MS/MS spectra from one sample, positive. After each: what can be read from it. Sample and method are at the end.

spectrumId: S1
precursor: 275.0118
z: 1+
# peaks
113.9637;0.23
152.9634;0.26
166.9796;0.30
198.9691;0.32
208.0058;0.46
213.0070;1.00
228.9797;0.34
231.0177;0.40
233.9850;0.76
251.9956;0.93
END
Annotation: No confident match or formula. Retention 88 s.

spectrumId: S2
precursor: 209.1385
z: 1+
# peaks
84.9600;0.34
87.0451;0.12 "C4H7O2+"
89.0598;1.00 "C4H9O2+"
105.0711;0.11 "C8H9+"
133.0861;0.57 "C6H13O3+ loss of C3H8O2"
149.0600;0.24
151.0412;0.13
186.9659;0.21
192.1019;0.33
209.1390;0.12 "C9H21O5+ (precursor)"
END
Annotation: Ion C9H21O5+, likely [M+H]+ of C9H20O5; structure open. Retention 62 s.
Ranked candidates for C9H20O5 [M+H]+: COCCOCCOCCOCCO 0.25; none of these 0.75

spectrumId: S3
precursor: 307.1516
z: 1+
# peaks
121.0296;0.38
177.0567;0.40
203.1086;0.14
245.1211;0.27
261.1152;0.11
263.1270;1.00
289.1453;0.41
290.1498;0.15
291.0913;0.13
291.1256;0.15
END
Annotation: Unassigned. Retention 120 s.

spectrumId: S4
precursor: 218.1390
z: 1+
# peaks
99.0442;0.32 "C5H7O2+"
123.0805;0.08 "C8H11O+ loss of C2H9NO3"
127.0759;0.07 "C7H11O2+ loss of C3H9NO2"
137.0963;0.08 "C9H13O+ loss of CH7NO3"
155.1068;0.14 "C9H15O2+ loss of CH5NO2"
165.0912;0.27 "C10H13O2+ loss of 2 H2O + NH3"
172.9527;0.11
183.1018;1.00 "C10H15O3+ loss of H2O + NH3"
184.1079;0.15
194.9438;0.25
END
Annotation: Ion C10H20NO4+, likely [M+NH4]+ of C10H16O4; structure open. Retention 92 s.
Ranked candidates for C10H16O4 [M+NH4]+: 6,9-dioxo-decanoic acid, CC(=O)CCC(=O)CCCCC(=O)O 0.18; none of these 0.82

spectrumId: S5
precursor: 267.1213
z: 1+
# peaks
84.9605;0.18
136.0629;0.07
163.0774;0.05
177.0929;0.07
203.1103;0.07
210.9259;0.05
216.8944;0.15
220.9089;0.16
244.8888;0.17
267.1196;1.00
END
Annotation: Not annotated. Retention 63 s.

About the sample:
Organism: Zea mays
MS platform: Q-Exactive
Preparation in this study: Plant tissue dissected and extracted with methanol; untargeted LC-MS/MS on a Q-Exactive.
Study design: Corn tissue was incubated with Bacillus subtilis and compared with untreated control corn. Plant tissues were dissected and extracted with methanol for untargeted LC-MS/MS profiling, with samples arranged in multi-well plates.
Sample: material: corn plant tissue; extract: methanol; treatment: untreated control
Study: Corn-Bacillus Interaction V
Tags: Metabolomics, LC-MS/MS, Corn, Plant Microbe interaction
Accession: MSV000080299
